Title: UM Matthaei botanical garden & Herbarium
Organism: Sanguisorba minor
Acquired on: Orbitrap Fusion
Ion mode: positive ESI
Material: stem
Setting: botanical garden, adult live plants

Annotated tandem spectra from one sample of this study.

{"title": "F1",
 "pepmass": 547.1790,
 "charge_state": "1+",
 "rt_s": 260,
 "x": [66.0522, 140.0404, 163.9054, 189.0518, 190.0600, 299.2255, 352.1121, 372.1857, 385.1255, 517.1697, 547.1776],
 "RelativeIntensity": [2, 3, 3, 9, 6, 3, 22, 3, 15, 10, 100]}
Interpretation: Ion C25H32NaO12+, likely [M+Na]+ of C25H32O12; structure open. Confidence 0.96.
Possible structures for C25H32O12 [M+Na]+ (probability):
COc1cc(C(=O)C(CO)Oc2ccc(CCCO)cc2OC2OC(CO)C(O)C(O)C2O)ccc1O (in silico) (0.17)
other (0.83)
Peak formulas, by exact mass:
189.0518 C9H10NaO3+
190.0600 C9H11NaO3+•
352.1121 C15H21NaO8+•
385.1255 C19H22NaO7+
517.1697 C24H30NaO11+
547.1776 C25H32NaO12+ precursor

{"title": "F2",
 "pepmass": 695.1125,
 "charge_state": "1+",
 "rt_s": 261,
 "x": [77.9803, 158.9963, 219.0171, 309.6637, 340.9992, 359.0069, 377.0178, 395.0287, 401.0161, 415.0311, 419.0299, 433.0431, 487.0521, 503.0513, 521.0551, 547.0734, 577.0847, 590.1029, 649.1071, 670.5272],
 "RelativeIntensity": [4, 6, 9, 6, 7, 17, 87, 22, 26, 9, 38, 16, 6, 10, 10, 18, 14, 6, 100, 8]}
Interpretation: No confident match or formula.

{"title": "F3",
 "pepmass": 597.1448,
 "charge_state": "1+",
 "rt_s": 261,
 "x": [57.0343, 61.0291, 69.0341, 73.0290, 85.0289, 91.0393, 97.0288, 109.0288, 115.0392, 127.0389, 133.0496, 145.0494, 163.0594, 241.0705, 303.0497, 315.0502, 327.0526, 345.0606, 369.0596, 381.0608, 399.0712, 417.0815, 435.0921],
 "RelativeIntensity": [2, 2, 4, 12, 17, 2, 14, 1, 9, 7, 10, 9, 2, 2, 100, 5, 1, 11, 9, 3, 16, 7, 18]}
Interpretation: Composition C26H29O16+; not identified further. Confidence 1.00.
Peak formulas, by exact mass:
69.0341 C4H5O+
73.0290 C3H5O2+
85.0289 C4H5O2+
97.0288 C5H5O2+
115.0392 C5H7O3+
127.0389 C6H7O3+
133.0496 C5H9O4+
145.0494 C6H9O4+
303.0497 C15H11O7+
315.0502 C16H11O7+
345.0606 C17H13O8+
369.0596 C19H13O8+
399.0712 C20H15O9+
417.0815 C20H17O10+
435.0921 C20H19O11+

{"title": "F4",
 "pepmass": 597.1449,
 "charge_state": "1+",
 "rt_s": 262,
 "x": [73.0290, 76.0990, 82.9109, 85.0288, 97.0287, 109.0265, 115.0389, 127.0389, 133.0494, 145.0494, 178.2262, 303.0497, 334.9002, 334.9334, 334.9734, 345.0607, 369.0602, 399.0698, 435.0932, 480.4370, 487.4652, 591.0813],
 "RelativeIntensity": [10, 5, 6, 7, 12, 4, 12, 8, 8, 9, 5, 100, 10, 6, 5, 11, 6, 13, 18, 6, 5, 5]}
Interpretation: Composition C26H29O16+; not identified further. Class: Flavonoids. Confidence 1.00.
Peak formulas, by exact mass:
73.0290 C3H5O2+
85.0288 C4H5O2+
97.0287 C5H5O2+
115.0389 C5H7O3+
127.0389 C6H7O3+
133.0494 C5H9O4+
145.0494 C6H9O4+
303.0497 C15H11O7+
334.9734 C6H7O16+
345.0607 C17H13O8+
369.0602 C19H13O8+
399.0698 C20H15O9+
435.0932 C20H19O11+

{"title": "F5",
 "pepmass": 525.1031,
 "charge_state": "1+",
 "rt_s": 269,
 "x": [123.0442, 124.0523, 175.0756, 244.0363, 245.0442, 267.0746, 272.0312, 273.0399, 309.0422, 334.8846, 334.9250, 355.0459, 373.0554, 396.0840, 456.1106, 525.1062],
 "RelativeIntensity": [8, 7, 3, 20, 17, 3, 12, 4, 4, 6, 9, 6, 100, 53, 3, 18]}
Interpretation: Unknown.

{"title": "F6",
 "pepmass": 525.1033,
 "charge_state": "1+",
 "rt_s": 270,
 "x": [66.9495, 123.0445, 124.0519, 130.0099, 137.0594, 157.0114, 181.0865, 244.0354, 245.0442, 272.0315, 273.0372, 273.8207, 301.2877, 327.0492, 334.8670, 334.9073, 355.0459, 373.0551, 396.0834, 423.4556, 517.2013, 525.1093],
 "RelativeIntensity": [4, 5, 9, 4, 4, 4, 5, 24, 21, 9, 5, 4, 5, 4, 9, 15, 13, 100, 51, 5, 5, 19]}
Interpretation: No confident match or formula.

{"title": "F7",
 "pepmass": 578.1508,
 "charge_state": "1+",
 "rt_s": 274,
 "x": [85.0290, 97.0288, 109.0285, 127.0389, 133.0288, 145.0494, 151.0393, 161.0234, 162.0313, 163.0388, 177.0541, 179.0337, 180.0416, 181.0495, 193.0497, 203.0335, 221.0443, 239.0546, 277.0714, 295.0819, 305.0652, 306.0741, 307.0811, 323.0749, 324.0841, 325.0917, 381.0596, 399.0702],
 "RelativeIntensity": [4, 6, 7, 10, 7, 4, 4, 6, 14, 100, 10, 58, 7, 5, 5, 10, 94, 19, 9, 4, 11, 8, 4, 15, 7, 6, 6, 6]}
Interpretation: Ion C26H28NO14+, likely [M+NH4]+ of C26H24O14; structure open. Confidence 0.99.
Peak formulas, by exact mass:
97.0288 C5H5O2+
109.0285 C6H5O2+
127.0389 C6H7O3+
133.0288 C8H5O2+
145.0494 C6H9O4+
161.0234 C9H5O3+
162.0313 C9H6O3+•
163.0388 C9H7O3+
177.0541 C10H9O3+
179.0337 C9H7O4+
181.0495 C9H9O4+
193.0497 C10H9O4+
203.0335 C11H7O4+
221.0443 C11H9O5+
239.0546 C11H11O6+
277.0714 C14H13O6+
295.0819 C14H15O7+
305.0652 C15H13O7+
323.0749 C15H15O8+
325.0917 C15H17O8+
381.0596 C20H13O8+
399.0702 C20H15O9+

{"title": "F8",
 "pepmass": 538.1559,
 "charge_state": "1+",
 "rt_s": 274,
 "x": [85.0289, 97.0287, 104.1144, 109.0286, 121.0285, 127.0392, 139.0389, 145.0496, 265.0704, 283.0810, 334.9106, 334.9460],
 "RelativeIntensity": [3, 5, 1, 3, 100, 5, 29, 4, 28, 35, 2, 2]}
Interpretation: Ion C24H28NO13+, likely [M+NH4]+ of C24H24O13; structure open. Confidence 0.74.
Peak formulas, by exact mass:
97.0287 C5H5O2+
121.0285 C7H5O2+
127.0392 C6H7O3+
139.0389 C7H7O3+
265.0704 C13H13O6+
283.0810 C13H15O7+

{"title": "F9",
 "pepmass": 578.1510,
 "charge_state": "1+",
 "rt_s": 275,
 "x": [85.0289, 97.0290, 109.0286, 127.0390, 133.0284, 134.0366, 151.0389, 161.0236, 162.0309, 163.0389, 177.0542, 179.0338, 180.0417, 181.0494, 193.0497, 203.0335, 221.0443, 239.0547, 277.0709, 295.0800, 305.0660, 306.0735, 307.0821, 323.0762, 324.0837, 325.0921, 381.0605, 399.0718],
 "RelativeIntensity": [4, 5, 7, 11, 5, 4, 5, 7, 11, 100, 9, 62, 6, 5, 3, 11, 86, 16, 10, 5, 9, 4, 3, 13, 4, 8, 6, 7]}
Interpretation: Ion C26H28NO14+, likely [M+NH4]+ of C26H24O14; structure open. Confidence 0.99.
Peak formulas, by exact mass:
85.0289 C4H5O2+
97.0290 C5H5O2+
109.0286 C6H5O2+
127.0390 C6H7O3+
133.0284 C8H5O2+
151.0389 C8H7O3+
161.0236 C9H5O3+
162.0309 C9H6O3+•
163.0389 C9H7O3+
177.0542 C10H9O3+
179.0338 C9H7O4+
181.0494 C9H9O4+
203.0335 C11H7O4+
221.0443 C11H9O5+
239.0547 C11H11O6+
277.0709 C14H13O6+
295.0800 C14H15O7+
305.0660 C15H13O7+
323.0762 C15H15O8+
325.0921 C15H17O8+
381.0605 C20H13O8+
399.0718 C20H15O9+

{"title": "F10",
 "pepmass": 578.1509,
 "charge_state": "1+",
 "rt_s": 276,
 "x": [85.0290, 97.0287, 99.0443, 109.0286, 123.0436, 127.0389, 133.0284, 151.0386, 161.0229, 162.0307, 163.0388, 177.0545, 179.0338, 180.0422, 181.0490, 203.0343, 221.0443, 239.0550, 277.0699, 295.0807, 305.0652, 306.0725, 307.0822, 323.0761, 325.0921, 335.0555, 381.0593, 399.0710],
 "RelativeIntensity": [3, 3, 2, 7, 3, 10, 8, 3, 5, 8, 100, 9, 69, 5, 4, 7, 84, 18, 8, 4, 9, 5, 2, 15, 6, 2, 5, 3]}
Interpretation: Ion C26H28NO14+, likely [M+NH4]+ of C26H24O14; structure open. Confidence 0.99.
Peak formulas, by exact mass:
109.0286 C6H5O2+
127.0389 C6H7O3+
133.0284 C8H5O2+
161.0229 C9H5O3+
163.0388 C9H7O3+
177.0545 C10H9O3+
179.0338 C9H7O4+
181.0490 C9H9O4+
203.0343 C11H7O4+
221.0443 C11H9O5+
239.0550 C11H11O6+
277.0699 C14H13O6+
305.0652 C15H13O7+
323.0761 C15H15O8+
325.0921 C15H17O8+
381.0593 C20H13O8+

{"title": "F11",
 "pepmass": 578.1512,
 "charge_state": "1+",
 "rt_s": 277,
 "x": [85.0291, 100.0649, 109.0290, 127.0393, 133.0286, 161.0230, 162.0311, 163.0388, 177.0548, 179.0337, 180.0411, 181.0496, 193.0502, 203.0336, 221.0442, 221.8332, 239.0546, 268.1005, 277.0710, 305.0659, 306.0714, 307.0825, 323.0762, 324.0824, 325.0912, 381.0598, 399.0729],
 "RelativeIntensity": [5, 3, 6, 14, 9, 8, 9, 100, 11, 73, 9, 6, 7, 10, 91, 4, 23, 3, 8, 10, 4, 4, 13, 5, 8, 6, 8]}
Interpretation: Ion C26H28NO14+, likely [M+NH4]+ of C26H24O14; structure open. Confidence 0.99.
Peak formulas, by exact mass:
85.0291 C4H5O2+
109.0290 C6H5O2+
127.0393 C6H7O3+
133.0286 C8H5O2+
161.0230 C9H5O3+
163.0388 C9H7O3+
177.0548 C10H9O3+
179.0337 C9H7O4+
181.0496 C9H9O4+
193.0502 C10H9O4+
203.0336 C11H7O4+
221.0442 C11H9O5+
239.0546 C11H11O6+
277.0710 C14H13O6+
305.0659 C15H13O7+
323.0762 C15H15O8+
325.0912 C15H17O8+
381.0598 C20H13O8+
399.0729 C20H15O9+

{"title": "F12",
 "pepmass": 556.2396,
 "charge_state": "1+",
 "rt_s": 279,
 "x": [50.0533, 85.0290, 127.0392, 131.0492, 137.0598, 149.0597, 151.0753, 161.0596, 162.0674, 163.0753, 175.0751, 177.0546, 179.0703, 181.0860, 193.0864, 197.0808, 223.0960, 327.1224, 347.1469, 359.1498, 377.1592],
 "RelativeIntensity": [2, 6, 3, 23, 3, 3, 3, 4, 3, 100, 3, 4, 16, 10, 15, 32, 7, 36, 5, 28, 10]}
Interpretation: Ion C26H38NO12+, likely [M+NH4]+ of C26H34O12; structure open. Class: Lignan glycosides. Confidence 0.99.
Peak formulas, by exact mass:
85.0290 C4H5O2+
131.0492 C9H7O+
161.0596 C10H9O2+
163.0753 C10H11O2+
177.0546 C10H9O3+
179.0703 C10H11O3+
181.0860 C10H13O3+
193.0864 C11H13O3+
197.0808 C10H13O4+
223.0960 C12H15O4+
359.1498 C20H23O6+
377.1592 C20H25O7+

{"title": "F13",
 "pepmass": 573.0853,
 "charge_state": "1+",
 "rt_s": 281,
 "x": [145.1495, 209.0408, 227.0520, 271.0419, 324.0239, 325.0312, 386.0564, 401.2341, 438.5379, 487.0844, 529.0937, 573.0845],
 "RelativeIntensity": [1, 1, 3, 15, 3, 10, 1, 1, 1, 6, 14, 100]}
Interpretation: Formula C24H22O15, ion [M+Na]+. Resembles Quercetin 3-O-malonylglucoside (O=C(O)CC(=O)OCC1OC(Oc2c(-c3ccc(O)c(O)c3)oc3cc(O)cc(O)c3c2=O)C(O)C(O)C1O) but not peak for peak; possibly an isomer. (Phenylpropanoids and polyketides > Flavonoids).
Peak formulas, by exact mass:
227.0520 C8H12NaO6+
271.0419 C9H12NaO8+
324.0239 C15H9NaO7+•
325.0312 C15H10NaO7+
487.0844 C21H20NaO12+
529.0937 C23H22NaO13+
573.0845 C24H22NaO15+ precursor

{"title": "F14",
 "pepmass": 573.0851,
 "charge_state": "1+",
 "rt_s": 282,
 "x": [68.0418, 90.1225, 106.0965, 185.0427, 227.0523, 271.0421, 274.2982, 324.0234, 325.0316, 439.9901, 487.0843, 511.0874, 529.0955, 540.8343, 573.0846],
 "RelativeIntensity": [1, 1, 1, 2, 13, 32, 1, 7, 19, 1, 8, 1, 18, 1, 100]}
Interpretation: [M+Na]+ of C24H22O15. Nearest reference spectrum Quercetin 3-O-malonylglucoside, O=C(O)CC(=O)OCC1OC(Oc2c(-c3ccc(O)c(O)c3)oc3cc(O)cc(O)c3c2=O)C(O)C(O)C1O; the fit is partial, so an isomer is as likely. Belongs to Flavonoids.
Peak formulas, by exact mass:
185.0427 C6H10NaO5+
227.0523 C8H12NaO6+
271.0421 C9H12NaO8+
324.0234 C15H9NaO7+•
325.0316 C15H10NaO7+
487.0843 C21H20NaO12+
529.0955 C23H22NaO13+
573.0846 C24H22NaO15+ precursor

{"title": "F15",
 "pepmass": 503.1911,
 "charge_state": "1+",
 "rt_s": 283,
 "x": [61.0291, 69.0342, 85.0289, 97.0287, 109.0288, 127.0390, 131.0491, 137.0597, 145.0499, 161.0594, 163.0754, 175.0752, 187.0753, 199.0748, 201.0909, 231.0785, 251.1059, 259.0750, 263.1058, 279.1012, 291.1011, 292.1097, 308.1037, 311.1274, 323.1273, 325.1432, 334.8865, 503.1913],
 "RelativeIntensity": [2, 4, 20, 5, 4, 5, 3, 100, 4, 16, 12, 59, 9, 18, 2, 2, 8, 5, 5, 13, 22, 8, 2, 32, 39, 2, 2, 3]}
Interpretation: Composition C26H31O10+; not identified further. Confidence 1.00.
Peak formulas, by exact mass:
69.0342 C4H5O+
85.0289 C4H5O2+
97.0287 C5H5O2+
127.0390 C6H7O3+
137.0597 C8H9O2+
161.0594 C10H9O2+
163.0754 C10H11O2+
175.0752 C11H11O2+
187.0753 C12H11O2+
199.0748 C13H11O2+
251.1059 C17H15O2+
259.0750 C18H11O2+
263.1058 C18H15O2+
279.1012 C18H15O3+
291.1011 C19H15O3+
311.1274 C19H19O4+
323.1273 C20H19O4+
503.1913 C26H31O10+ precursor

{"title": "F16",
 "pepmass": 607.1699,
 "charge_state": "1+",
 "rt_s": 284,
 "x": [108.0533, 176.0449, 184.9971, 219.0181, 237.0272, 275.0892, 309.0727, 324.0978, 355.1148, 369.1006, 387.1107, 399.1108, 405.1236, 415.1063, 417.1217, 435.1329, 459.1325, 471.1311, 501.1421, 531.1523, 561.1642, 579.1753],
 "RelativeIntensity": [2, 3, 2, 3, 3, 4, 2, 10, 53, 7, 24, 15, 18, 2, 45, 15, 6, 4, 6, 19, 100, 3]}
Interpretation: No annotation.

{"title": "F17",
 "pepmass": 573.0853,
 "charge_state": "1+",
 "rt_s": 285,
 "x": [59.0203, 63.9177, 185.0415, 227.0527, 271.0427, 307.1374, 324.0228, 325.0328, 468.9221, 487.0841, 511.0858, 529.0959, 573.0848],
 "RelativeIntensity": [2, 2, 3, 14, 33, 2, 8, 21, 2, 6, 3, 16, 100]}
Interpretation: Formula C24H22O15, ion [M+Na]+. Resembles Quercetin 3-O-malonylglucoside (c1cc(O)c(O)cc1-c1oc2cc(O)cc(O)c2c(=O)c1OC1OC(COC(=O)CC(=O)O)C(O)C(O)C1O) but not peak for peak; possibly an isomer.
Peak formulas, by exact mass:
185.0415 C6H10NaO5+
227.0527 C8H12NaO6+
271.0427 C9H12NaO8+
324.0228 C15H9NaO7+•
325.0328 C15H10NaO7+
487.0841 C21H20NaO12+
529.0959 C23H22NaO13+
573.0848 C24H22NaO15+ precursor

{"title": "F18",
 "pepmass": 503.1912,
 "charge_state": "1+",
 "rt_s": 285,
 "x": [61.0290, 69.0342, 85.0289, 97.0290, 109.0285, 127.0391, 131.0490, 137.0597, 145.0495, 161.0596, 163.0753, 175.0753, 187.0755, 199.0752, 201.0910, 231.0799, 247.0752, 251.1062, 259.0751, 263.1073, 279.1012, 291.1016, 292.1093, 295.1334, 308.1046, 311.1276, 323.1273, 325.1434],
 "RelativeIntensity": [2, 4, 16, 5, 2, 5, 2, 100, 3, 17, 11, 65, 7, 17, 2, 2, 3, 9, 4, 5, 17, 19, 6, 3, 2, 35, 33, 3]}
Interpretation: Composition C26H31O10+; not identified further. Confidence 1.00.
Peak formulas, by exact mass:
85.0289 C4H5O2+
97.0290 C5H5O2+
127.0391 C6H7O3+
137.0597 C8H9O2+
161.0596 C10H9O2+
163.0753 C10H11O2+
175.0753 C11H11O2+
187.0755 C12H11O2+
199.0752 C13H11O2+
251.1062 C17H15O2+
263.1073 C18H15O2+
279.1012 C18H15O3+
291.1016 C19H15O3+
311.1276 C19H19O4+
323.1273 C20H19O4+

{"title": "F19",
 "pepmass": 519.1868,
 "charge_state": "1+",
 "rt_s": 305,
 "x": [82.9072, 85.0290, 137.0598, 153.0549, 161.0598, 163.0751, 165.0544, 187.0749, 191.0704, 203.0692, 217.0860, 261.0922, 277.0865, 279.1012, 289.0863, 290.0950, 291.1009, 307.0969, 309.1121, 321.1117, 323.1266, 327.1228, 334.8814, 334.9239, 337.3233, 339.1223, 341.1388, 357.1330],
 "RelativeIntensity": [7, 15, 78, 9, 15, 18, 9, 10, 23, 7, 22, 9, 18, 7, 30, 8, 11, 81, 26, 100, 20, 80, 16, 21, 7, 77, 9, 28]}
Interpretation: Composition C26H31O11+; not identified further. Confidence 0.98.
Peak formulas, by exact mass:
85.0290 C4H5O2+
137.0598 C8H9O2+
153.0549 C8H9O3+
161.0598 C10H9O2+
163.0751 C10H11O2+
165.0544 C9H9O3+
187.0749 C12H11O2+
191.0704 C11H11O3+
217.0860 C13H13O3+
261.0922 C18H13O2+
277.0865 C18H13O3+
279.1012 C18H15O3+
291.1009 C19H15O3+
307.0969 C19H15O4+
309.1121 C19H17O4+
321.1117 C20H17O4+
323.1266 C20H19O4+
327.1228 C19H19O5+
339.1223 C20H19O5+
341.1388 C20H21O5+
357.1330 C20H21O6+

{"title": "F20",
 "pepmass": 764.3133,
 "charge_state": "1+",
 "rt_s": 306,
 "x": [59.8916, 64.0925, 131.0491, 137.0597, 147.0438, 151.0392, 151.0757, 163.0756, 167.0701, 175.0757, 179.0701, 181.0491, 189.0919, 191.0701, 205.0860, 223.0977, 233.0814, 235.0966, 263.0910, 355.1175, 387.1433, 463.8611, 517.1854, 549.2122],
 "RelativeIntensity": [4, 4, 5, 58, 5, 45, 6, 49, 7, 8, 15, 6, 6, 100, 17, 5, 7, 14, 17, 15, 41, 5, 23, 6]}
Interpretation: Ion C37H50NO16+, likely [M+NH4]+ of C37H46O16; structure open. Confidence 0.99.
Peak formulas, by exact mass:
131.0491 C9H7O+
137.0597 C8H9O2+
147.0438 C9H7O2+
151.0392 C8H7O3+
151.0757 C9H11O2+
163.0756 C10H11O2+
167.0701 C9H11O3+
175.0757 C11H11O2+
179.0701 C10H11O3+
181.0491 C9H9O4+
189.0919 C12H13O2+
191.0701 C11H11O3+
205.0860 C12H13O3+
223.0977 C12H15O4+
233.0814 C13H13O4+
235.0966 C13H15O4+
263.0910 C14H15O5+
355.1175 C20H19O6+
387.1433 C21H23O7+
